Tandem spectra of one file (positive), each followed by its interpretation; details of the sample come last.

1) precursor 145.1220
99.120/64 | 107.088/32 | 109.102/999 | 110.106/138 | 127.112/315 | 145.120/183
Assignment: Likely formula C8H16O2 ([M+H]+, ion C8H17O2+). Elutes at 134 s.
Annotated peaks: 109.102 C8H13+ (2 H2O lost) | 127.112 C8H15O+ (H2O lost)

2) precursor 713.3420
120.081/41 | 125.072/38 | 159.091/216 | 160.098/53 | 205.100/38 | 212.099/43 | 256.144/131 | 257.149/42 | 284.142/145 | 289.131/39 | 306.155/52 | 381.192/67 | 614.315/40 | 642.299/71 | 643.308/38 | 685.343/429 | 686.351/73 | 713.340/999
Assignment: Likely formula C37H44N8O7 ([M+H]+, ion C37H45N8O7+). Elutes at 233 s.
Annotated peaks: 120.081 C8H10N+ | 159.091 C10H11N2+ | 205.100 C16H13+ | 256.144 C15H18N3O+ | 642.299 C34H40N7O6+ (C3H5NO lost) | 685.343 C36H45N8O6+ (CO lost) | 713.340 precursor
Chance of each structure for C37H44N8O7 [M+H]+: CC1NC(=O)CNC(=O)CNC(=O)C(Cc2ccccc2)NC(=O)C(Cc2c[nH]c3ccccc23)NC(=O)C2CCCN2C(=O)C2CCCN2C1=O (in silico) (0.21) | not listed (0.79)

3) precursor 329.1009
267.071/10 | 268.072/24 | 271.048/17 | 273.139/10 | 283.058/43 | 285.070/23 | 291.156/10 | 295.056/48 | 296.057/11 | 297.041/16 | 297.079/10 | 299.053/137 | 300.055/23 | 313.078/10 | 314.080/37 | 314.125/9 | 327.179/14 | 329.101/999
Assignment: Likely formula C18H16O6 ([M+H]+, ion C18H17O6+). Elutes at 245 s.
Annotated peaks: 283.058 C16H11O5+ (C2H6O lost) | 295.056 C17H11O5+ (CH6O lost) | 299.053 C16H11O6+ (C2H6 lost) | 329.101 precursor
Chance of each structure for C18H16O6 [M+H]+: 4'-Hydroxy-5,6,7-trimethoxyflavone, COc1cc2oc(-c3ccc(O)cc3)cc(=O)c2c(OC)c1OC (0.21) | COc1ccc(-c2cc(=O)c3c(OC)c(O)c(OC)cc3o2)cc1 (0.07) | 2-(2-hydroxyphenyl)-5,6,7-trimethoxychromen-4-one, COc1cc2oc(-c3ccccc3O)cc(=O)c2c(OC)c1OC (0.05) | 5-Hydroxy-7,8,4'-trimethoxyflavone, COc1ccc(-c2cc(=O)c3c(O)cc(OC)c(OC)c3o2)cc1 (0.04) | not listed (0.63)

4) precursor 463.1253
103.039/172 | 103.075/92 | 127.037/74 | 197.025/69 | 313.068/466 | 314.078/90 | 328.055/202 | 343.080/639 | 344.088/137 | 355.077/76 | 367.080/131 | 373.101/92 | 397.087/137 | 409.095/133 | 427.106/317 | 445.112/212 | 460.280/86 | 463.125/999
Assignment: Ion formula C22H23O11+; adduct and structure open. Elutes at 147 s.
Annotated peaks: 103.039 C4H7O3+ | 103.075 C5H11O2+ | 127.037 C6H7O3+ | 313.068 C17H13O6+ | 343.080 C18H15O7+ | 355.077 C19H15O7+ | 367.080 C20H15O7+ (C2H8O4 lost) | 397.087 C21H17O8+ (CH6O3 lost) | 445.112 C22H21O10+ (H2O lost) | 463.125 precursor

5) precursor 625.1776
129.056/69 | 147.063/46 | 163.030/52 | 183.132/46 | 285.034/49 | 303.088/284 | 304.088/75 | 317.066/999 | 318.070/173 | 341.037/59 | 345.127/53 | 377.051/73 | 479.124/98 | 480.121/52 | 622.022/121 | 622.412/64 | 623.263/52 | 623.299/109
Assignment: Ion formula C28H33O16+; adduct and structure open. Class: Flavonoids. Elutes at 158 s.
Annotated peaks: 147.063 C6H11O4+ | 303.088 C9H19O11+ | 317.066 C16H13O7+

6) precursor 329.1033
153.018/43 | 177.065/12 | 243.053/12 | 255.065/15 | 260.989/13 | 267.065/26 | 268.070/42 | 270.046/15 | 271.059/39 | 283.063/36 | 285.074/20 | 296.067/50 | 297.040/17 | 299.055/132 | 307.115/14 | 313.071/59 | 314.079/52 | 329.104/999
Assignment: Likely formula C18H16O6 ([M+H]+, ion C18H17O6+). Elutes at 245 s.
Annotated peaks: 153.018 C7H5O4+ | 255.065 C15H11O4+ (C3H6O2 lost) | 267.065 C16H11O4+ (C2H6O2 lost) | 271.059 C15H11O5+ (C3H6O lost) | 285.074 C16H13O5+ (C2H4O lost) | 299.055 C16H11O6+ (C2H6 lost) | 313.071 C17H13O6+ (CH4 lost) | 329.104 precursor
Chance of each structure for C18H16O6 [M+H]+: 4'-Hydroxy-5,6,7-trimethoxyflavone, COc1cc2oc(-c3ccc(O)cc3)cc(=O)c2c(OC)c1OC (0.25) | 7-Hydroxy-2-(3,4,5-trimethoxyphenyl)-4H-chromen-4-one, COc1cc(-c2cc(=O)c3ccc(O)cc3o2)cc(OC)c1OC (0.08) | 2-(4-hydroxyphenyl)-6,7,8-trimethoxychromen-4-one, COc1cc2c(=O)cc(-c3ccc(O)cc3)oc2c(OC)c1OC (0.05) | 6-hydroxy-2-(2,3,4-trimethoxyphenyl)chromen-4-one, COc1ccc(-c2cc(=O)c3cc(O)ccc3o2)c(OC)c1OC (0.05) | 6-hydroxy-2-(3,4,5-trimethoxyphenyl)chromen-4-one, COc1cc(-c2cc(=O)c3cc(O)ccc3o2)cc(OC)c1OC (0.04) | not listed (0.53)

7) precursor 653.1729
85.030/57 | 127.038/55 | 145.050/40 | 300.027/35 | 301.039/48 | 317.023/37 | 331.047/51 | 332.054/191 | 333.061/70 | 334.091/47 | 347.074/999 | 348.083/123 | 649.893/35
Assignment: Ion formula C29H33O17+; adduct and structure open. Elutes at 174 s.
Annotated peaks: 127.038 C6H7O3+ | 145.050 C6H9O4+ | 301.039 C8H13O12+ | 331.047 C9H15O13+ | 333.061 C16H13O8+ | 347.074 C17H15O8+

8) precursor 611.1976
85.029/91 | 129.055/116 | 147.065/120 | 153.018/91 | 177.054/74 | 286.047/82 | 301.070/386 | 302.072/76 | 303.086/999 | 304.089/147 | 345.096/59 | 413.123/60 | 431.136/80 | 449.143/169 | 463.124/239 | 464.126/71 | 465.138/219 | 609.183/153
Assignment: [M+H]+ of C28H34O15. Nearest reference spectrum Hesperidin, COc1ccc(C2CC(=O)c3c(O)cc(OC4OC(COC5OC(C)C(O)C(O)C5O)C(O)C(O)C4O)cc3O2)cc1O; the fit is partial, so an isomer is as likely. The spectrum does not separate it from Neohesperidin (COc1ccc(C2CC(=O)c3c(O)cc(OC4OC(CO)C(O)C(O)C4OC4OC(C)C(O)C(O)C4O)cc3O2)cc1O). Compound class: Phenylpropanoids and polyketides > Flavonoids. Elutes at 162 s.
Annotated peaks: 85.029 C4H5O2+ | 129.055 C6H9O3+ | 147.065 C6H11O4+ | 153.018 C7H5O4+ | 177.054 C10H9O3+ | 303.086 C16H15O6+ | 345.096 C18H17O7+ | 413.123 C22H21O8+ | 449.143 C22H25O10+ | 465.138 C22H25O11+

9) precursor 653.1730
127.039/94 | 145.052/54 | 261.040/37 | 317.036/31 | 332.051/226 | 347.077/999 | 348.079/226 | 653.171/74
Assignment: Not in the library, but it fragments like Spinacetin 3-gentiobioside (COc1cc(-c2oc3cc(O)c(OC)c(O)c3c(=O)c2OC2OC(COC3OC(CO)C(O)C(O)C3O)C(O)C(O)C2O)ccc1O) offset by -18.0106 = -H2O. That gives C29H33O17+. The link is tentative. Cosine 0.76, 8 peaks. Elutes at 175 s.
Annotated peaks: 127.039 C6H7O3+ | 261.040 C13H9O6+ | 347.077 C17H15O8+ | 653.171 precursor

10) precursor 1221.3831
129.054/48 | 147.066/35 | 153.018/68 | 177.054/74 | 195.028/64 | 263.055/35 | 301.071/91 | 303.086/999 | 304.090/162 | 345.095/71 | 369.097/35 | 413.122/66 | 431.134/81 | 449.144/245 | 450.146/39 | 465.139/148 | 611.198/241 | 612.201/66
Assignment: Ion formula C56H69O30+; adduct and structure open. Elutes at 166 s.
Annotated peaks: 129.054 C6H9O3+ | 153.018 C7H5O4+ | 177.054 C10H9O3+ | 195.028 C9H7O5+ | 301.071 C16H13O6+ | 303.086 C16H15O6+ | 345.095 C18H17O7+ | 413.122 C22H21O8+ | 465.139 C22H25O11+
Chance of each structure for C28H34O15 [2M+H]+: Hesperidin, COc1ccc(C2CC(=O)c3c(O)cc(OC4OC(COC5OC(C)C(O)C(O)C5O)C(O)C(O)C4O)cc3O2)cc1O (0.30) | Neohesperidin, COc1ccc(C2CC(=O)c3c(O)cc(OC4OC(CO)C(O)C(O)C4OC4OC(C)C(O)C(O)C4O)cc3O2)cc1O (0.15) | Clematin, COc1cc(C2CC(=O)c3c(O)cc(OC4OC(COC5OC(C)C(O)C(O)C5O)C(O)C(O)C4O)cc3O2)ccc1O (0.04) | not listed (0.51)

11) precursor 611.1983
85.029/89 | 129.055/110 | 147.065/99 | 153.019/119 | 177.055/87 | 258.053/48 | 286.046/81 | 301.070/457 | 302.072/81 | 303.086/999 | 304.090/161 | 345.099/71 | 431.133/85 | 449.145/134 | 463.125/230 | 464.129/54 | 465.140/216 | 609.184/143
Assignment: [M+H]+ of C28H34O15. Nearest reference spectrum Hesperidin, COc1ccc(C2CC(=O)c3c(O)cc(OC4OC(COC5OC(C)C(O)C(O)C5O)C(O)C(O)C4O)cc3O2)cc1O; the fit is partial, so an isomer is as likely. Ambiguous: Neohesperidin (COc1ccc(C2CC(=O)c3c(O)cc(OC4OC(CO)C(O)C(O)C4OC4OC(C)C(O)C(O)C4O)cc3O2)cc1O) fits too. Elutes at 164 s.
Annotated peaks: 85.029 C4H5O2+ | 129.055 C6H9O3+ | 147.065 C6H11O4+ | 153.019 C7H5O4+ | 177.055 C10H9O3+ | 303.086 C16H15O6+ | 345.099 C11H21O12+ | 431.133 C22H23O9+ | 449.145 C22H25O10+ | 465.140 C22H25O11+

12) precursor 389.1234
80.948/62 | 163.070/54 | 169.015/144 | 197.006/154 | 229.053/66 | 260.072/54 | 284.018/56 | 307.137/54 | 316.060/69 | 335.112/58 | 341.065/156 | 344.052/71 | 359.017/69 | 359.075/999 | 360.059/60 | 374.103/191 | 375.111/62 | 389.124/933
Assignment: Likely formula C20H20O8 ([M+H]+, ion C20H21O8+). Class: Flavonoids. Elutes at 262 s.
Annotated peaks: 197.006 C8H5O6+ | 335.112 C17H19O7+ (C3H2O lost) | 341.065 C18H13O7+ (C2H8O lost) | 359.075 C18H15O8+ (C2H6 lost) | 389.124 precursor

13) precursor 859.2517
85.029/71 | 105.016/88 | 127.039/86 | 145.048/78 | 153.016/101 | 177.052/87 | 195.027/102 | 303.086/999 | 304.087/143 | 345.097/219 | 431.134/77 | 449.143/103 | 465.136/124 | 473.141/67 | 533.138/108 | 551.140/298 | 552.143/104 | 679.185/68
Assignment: Likely formula C37H46O23 ([M+H]+, ion C37H47O23+). Class: Flavonoids. Elutes at 148 s.
Annotated peaks: 85.029 C4H5O2+ | 127.039 C6H7O3+ | 145.048 C6H9O4+ | 195.027 C9H7O5+ | 303.086 C16H15O6+ | 345.097 C18H17O7+ | 449.143 C22H25O10+ | 465.136 C22H25O11+ | 473.141 C24H25O10+ | 533.138 C18H29O18+ | 679.185 C31H35O17+

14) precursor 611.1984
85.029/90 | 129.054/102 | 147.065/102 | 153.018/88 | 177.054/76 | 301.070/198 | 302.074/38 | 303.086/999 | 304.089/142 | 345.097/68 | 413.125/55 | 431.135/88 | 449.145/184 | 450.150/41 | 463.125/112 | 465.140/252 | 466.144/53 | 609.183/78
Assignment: Tentative: Hesperidin (C28H34O15, [M+H]+), COc1ccc(C2CC(=O)c3c(O)cc(OC4OC(COC5OC(C)C(O)C(O)C5O)C(O)C(O)C4O)cc3O2)cc1O, or a close isomer. The isomer Neohesperidin (COc1ccc(C2CC(=O)c3c(O)cc(OC4OC(CO)C(O)C(O)C4OC4OC(C)C(O)C(O)C4O)cc3O2)cc1O) fits about as well. Belongs to Flavonoids. Elutes at 167 s.
Annotated peaks: 85.029 C4H5O2+ | 129.054 C6H9O3+ | 147.065 C6H11O4+ | 153.018 C7H5O4+ | 177.054 C10H9O3+ | 303.086 C16H15O6+ | 345.097 C18H17O7+ | 449.145 C22H25O10+ | 465.140 C22H25O11+

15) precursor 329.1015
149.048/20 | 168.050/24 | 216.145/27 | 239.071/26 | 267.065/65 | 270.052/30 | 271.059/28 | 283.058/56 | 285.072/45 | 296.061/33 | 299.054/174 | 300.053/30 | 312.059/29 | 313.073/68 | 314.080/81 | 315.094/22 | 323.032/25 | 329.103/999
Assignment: Likely formula C18H16O6 ([M+H]+, ion C18H17O6+). Class: Flavonoids. Elutes at 244 s.
Annotated peaks: 239.071 C15H11O3+ (C3H6O3 lost) | 267.065 C16H11O4+ (C2H6O2 lost) | 271.059 C15H11O5+ (C3H6O lost) | 283.058 C16H11O5+ (C2H6O lost) | 299.054 C16H11O6+ (C2H6 lost) | 313.073 C17H13O6+ (CH4 lost) | 329.103 precursor
Chance of each structure for C18H16O6 [M+H]+: 5-hydroxy-3,6-dimethoxy-2-(2-methoxyphenyl)chromen-4-one, COc1ccccc1-c1oc2ccc(OC)c(O)c2c(=O)c1OC (0.08) | COc1ccc(-c2cc(=O)c3c(OC)c(O)c(OC)cc3o2)cc1 (0.05) | 4'-Hydroxy-5,6,7-trimethoxyflavone, COc1cc2oc(-c3ccc(O)cc3)cc(=O)c2c(OC)c1OC (0.05) | not listed (0.82)

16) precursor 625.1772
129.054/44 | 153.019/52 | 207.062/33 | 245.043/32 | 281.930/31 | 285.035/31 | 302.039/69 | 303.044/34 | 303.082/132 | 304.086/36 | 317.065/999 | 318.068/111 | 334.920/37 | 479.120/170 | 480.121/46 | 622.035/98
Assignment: Ion formula C28H33O16+; adduct and structure open. Class: Flavonoids. Elutes at 161 s.
Annotated peaks: 129.054 C6H9O3+ | 303.082 C16H15O6+ | 317.065 C16H13O7+ | 479.120 C22H23O12+

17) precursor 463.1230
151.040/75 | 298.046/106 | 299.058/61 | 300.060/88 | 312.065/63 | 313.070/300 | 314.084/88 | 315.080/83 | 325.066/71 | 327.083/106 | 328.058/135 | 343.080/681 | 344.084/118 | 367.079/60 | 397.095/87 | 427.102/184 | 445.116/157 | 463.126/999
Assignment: Ion formula C22H23O11+; adduct and structure open. May be an in-source fragment. Elutes at 149 s.
Annotated peaks: 151.040 C8H7O3+ | 299.058 C9H15O11+ | 313.070 C17H13O6+ | 327.083 C18H15O6+ | 343.080 C18H15O7+ | 367.079 C20H15O7+ (C2H8O4 lost) | 427.102 C22H19O9+ (2 H2O lost) | 463.126 precursor

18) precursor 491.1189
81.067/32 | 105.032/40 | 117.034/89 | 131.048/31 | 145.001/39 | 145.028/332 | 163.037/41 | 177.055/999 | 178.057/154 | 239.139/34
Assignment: Ion formula C23H23O12+; adduct and structure open. Class: Cinnamic acids and derivatives. Elutes at 174 s.
Annotated peaks: 117.034 C8H5O+ | 145.028 C9H5O2+ | 163.037 C9H7O3+ | 177.055 C10H9O3+

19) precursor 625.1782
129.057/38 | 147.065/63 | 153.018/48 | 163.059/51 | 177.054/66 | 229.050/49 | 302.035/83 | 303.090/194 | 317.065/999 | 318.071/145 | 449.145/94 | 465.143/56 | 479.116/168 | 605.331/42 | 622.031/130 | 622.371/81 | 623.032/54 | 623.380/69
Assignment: Ion formula C28H33O16+; adduct and structure open. Class: Flavonoids. Elutes at 154 s.
Annotated peaks: 147.065 C6H11O4+ | 153.018 C7H5O4+ | 163.059 C6H11O5+ | 177.054 C10H9O3+ | 229.050 C13H9O4+ | 303.090 C9H19O11+ | 317.065 C16H13O7+ | 449.145 C22H25O10+ | 479.116 C22H23O12+

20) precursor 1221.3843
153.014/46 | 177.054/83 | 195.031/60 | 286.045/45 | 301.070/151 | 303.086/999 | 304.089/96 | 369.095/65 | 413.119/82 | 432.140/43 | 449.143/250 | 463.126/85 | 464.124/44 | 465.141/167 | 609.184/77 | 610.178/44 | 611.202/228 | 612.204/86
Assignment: Ion formula C56H69O30+; adduct and structure open. Class: Flavonoids. Elutes at 158 s.
Annotated peaks: 177.054 C10H9O3+ | 301.070 C16H13O6+ | 303.086 C16H15O6+ | 369.095 C20H17O7+ | 449.143 C22H25O10+
Chance of each structure for C28H34O15 [2M+H]+: Hesperidin, COc1ccc(C2CC(=O)c3c(O)cc(OC4OC(COC5OC(C)C(O)C(O)C5O)C(O)C(O)C4O)cc3O2)cc1O (0.30) | Neohesperidin, COc1ccc(C2CC(=O)c3c(O)cc(OC4OC(CO)C(O)C(O)C4OC4OC(C)C(O)C(O)C4O)cc3O2)cc1O (0.15) | Clematin, COc1cc(C2CC(=O)c3c(O)cc(OC4OC(COC5OC(C)C(O)C(O)C5O)C(O)C(O)C4O)cc3O2)ccc1O (0.04) | not listed (0.51)

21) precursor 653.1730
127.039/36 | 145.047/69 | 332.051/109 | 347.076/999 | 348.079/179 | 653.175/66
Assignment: Ion formula C29H33O17+; adduct and structure open. Elutes at 176 s.
Annotated peaks: 347.076 C17H15O8+ | 653.175 precursor

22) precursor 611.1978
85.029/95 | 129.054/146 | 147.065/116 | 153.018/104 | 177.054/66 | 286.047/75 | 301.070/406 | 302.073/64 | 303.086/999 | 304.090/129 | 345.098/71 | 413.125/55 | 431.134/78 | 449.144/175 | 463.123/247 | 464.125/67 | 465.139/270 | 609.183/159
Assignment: C28H34O15, [M+H]+: Hesperidin or an isomer (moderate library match). COc1ccc(C2CC(=O)c3c(O)cc(OC4OC(COC5OC(C)C(O)C(O)C5O)C(O)C(O)C4O)cc3O2)cc1O Ambiguous: Neohesperidin (COc1ccc(C2CC(=O)c3c(O)cc(OC4OC(CO)C(O)C(O)C4OC4OC(C)C(O)C(O)C4O)cc3O2)cc1O) fits too. (Phenylpropanoids and polyketides / Flavonoids). Elutes at 161 s.
Annotated peaks: 85.029 C4H5O2+ | 129.054 C6H9O3+ | 147.065 C6H11O4+ | 153.018 C7H5O4+ | 177.054 C10H9O3+ | 303.086 C16H15O6+ | 345.098 C18H17O7+ | 431.134 C22H23O9+ | 449.144 C22H25O10+ | 465.139 C22H25O11+

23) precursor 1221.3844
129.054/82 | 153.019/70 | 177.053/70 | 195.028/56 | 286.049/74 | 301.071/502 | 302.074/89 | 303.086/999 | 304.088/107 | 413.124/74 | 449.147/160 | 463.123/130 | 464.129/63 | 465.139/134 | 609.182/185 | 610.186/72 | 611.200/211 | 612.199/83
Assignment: Ion formula C56H69O30+; adduct and structure open. Class: Flavonoids. Elutes at 164 s.
Annotated peaks: 129.054 C6H9O3+ | 153.019 C7H5O4+ | 177.053 C10H9O3+ | 195.028 C9H7O5+ | 301.071 C16H13O6+ | 303.086 C16H15O6+ | 463.123 C22H23O11+
Chance of each structure for C28H34O15 [2M+H]+: Hesperidin, COc1ccc(C2CC(=O)c3c(O)cc(OC4OC(COC5OC(C)C(O)C(O)C5O)C(O)C(O)C4O)cc3O2)cc1O (0.30) | Neohesperidin, COc1ccc(C2CC(=O)c3c(O)cc(OC4OC(CO)C(O)C(O)C4OC4OC(C)C(O)C(O)C4O)cc3O2)cc1O (0.15) | Clematin, COc1cc(C2CC(=O)c3c(O)cc(OC4OC(COC5OC(C)C(O)C(O)C5O)C(O)C(O)C4O)cc3O2)ccc1O (0.04) | not listed (0.51)

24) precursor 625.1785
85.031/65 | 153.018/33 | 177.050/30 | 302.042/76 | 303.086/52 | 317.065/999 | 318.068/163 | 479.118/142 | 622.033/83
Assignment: [M+H]+ of C28H32O16. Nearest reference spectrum isorhamnetin-3-O-rutinoside, C1(C)OC(OCC2OC(Oc3c(-c4ccc(O)c(OC)c4)oc4cc(O)cc(O)c4c3=O)C(O)C(O)C2O)C(O)C(O)C1O; the fit is partial, so an isomer is as likely. Alternative with the same formula: Isorhamnetin 3-O-neohesperidoside (COc1cc(-c2oc3cc(O)cc(O)c3c(=O)c2OC2OC(CO)C(O)C(O)C2OC2OC(C)C(O)C(O)C2O)ccc1O). Compound class: Phenylpropanoids and polyketides > Flavonoids. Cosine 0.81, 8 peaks. Elutes at 160 s.
Annotated peaks: 153.018 C7H5O4+ | 317.065 C16H13O7+ | 479.118 C22H23O12+

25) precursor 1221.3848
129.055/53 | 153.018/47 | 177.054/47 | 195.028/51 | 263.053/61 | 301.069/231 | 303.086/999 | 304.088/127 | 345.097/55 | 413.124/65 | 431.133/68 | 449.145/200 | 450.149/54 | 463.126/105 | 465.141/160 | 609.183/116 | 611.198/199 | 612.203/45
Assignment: Ion formula C56H69O30+; adduct and structure open. Class: Flavonoids. Elutes at 165 s.
Annotated peaks: 129.055 C6H9O3+ | 153.018 C7H5O4+ | 177.054 C10H9O3+ | 195.028 C9H7O5+ | 263.053 C13H11O6+ | 301.069 C16H13O6+ | 303.086 C16H15O6+ | 345.097 C18H17O7+ | 431.133 C22H23O9+
Chance of each structure for C28H34O15 [2M+H]+: Hesperidin, COc1ccc(C2CC(=O)c3c(O)cc(OC4OC(COC5OC(C)C(O)C(O)C5O)C(O)C(O)C4O)cc3O2)cc1O (0.30) | Neohesperidin, COc1ccc(C2CC(=O)c3c(O)cc(OC4OC(CO)C(O)C(O)C4OC4OC(C)C(O)C(O)C4O)cc3O2)cc1O (0.15) | Clematin, COc1cc(C2CC(=O)c3c(O)cc(OC4OC(COC5OC(C)C(O)C(O)C5O)C(O)C(O)C4O)cc3O2)ccc1O (0.04) | not listed (0.51)

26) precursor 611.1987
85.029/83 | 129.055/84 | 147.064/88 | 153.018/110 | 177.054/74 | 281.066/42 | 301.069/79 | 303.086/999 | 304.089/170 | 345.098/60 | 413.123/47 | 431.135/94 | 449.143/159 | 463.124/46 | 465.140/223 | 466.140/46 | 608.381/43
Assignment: Hesperidin, C28H34O15, [M+H]+, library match (level 2). SMILES COc1ccc(C2CC(=O)c3c(O)cc(OC4OC(COC5OC(C)C(O)C(O)C5O)C(O)C(O)C4O)cc3O2)cc1O The isomer Neohesperidin (COc1ccc(C2CC(=O)c3c(O)cc(OC4OC(CO)C(O)C(O)C4OC4OC(C)C(O)C(O)C4O)cc3O2)cc1O) fits about as well. Belongs to Flavonoids. Elutes at 152 s.
Annotated peaks: 85.029 C4H5O2+ | 129.055 C6H9O3+ | 147.064 C6H11O4+ | 153.018 C7H5O4+ | 177.054 C10H9O3+ | 303.086 C16H15O6+ | 413.123 C22H21O8+ | 431.135 C22H23O9+ | 449.143 C22H25O10+ | 465.140 C22H25O11+

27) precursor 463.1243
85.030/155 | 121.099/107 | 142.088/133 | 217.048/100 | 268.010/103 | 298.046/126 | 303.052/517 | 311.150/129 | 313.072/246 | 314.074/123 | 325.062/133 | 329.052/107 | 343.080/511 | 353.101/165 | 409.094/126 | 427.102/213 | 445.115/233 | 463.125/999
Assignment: Ion formula C22H23O11+; adduct and structure open. Elutes at 143 s.
Annotated peaks: 85.030 C4H5O2+ | 217.048 C12H9O4+ | 303.052 C15H11O7+ | 313.072 C17H13O6+ | 329.052 C13H13O10+ | 343.080 C18H15O7+ | 353.101 C20H17O6+ | 409.094 C22H17O8+ (3 H2O lost) | 427.102 C22H19O9+ (2 H2O lost) | 445.115 C22H21O10+ (H2O lost) | 463.125 precursor

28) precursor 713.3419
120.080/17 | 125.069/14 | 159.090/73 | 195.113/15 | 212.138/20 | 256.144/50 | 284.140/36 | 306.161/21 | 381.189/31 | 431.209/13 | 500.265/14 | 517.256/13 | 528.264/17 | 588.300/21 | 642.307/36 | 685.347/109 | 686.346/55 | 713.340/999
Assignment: Likely formula C37H44N8O7 ([M+H]+, ion C37H45N8O7+). Class: Carboxylic acids and derivatives. Elutes at 234 s.
Annotated peaks: 120.080 C8H10N+ | 159.090 C10H11N2+ | 195.113 C10H15N2O2+ | 212.138 C10H18N3O2+ | 256.144 C15H18N3O+ | 306.161 C19H20N3O+ | 642.307 C34H40N7O6+ (C3H5NO lost) | 685.347 C36H45N8O6+ (CO lost) | 713.340 precursor
Chance of each structure for C37H44N8O7 [M+H]+: CC1NC(=O)CNC(=O)CNC(=O)C(Cc2ccccc2)NC(=O)C(Cc2c[nH]c3ccccc23)NC(=O)C2CCCN2C(=O)C2CCCN2C1=O (in silico) (0.21) | not listed (0.79)

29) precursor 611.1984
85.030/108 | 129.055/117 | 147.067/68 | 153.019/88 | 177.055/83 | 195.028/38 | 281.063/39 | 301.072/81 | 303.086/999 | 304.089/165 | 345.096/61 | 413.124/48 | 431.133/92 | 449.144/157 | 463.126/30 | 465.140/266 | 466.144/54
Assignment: Putatively Hesperidin (C28H34O15, [M+H]+): COc1ccc(C2CC(=O)c3c(O)cc(OC4OC(COC5OC(C)C(O)C(O)C5O)C(O)C(O)C4O)cc3O2)cc1O Could also be Neohesperidin (COc1ccc(C2CC(=O)c3c(O)cc(OC4OC(CO)C(O)C(O)C4OC4OC(C)C(O)C(O)C4O)cc3O2)cc1O). Elutes at 151 s.
Annotated peaks: 129.055 C6H9O3+ | 153.019 C7H5O4+ | 177.055 C10H9O3+ | 195.028 C9H7O5+ | 303.086 C16H15O6+ | 345.096 C18H17O7+ | 431.133 C22H23O9+ | 449.144 C22H25O10+ | 465.140 C22H25O11+

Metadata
Organism or sample type: Citrus sinensis
Instrument: maXis 4G
Extract: ethanol (100%)
Material: leaf
Data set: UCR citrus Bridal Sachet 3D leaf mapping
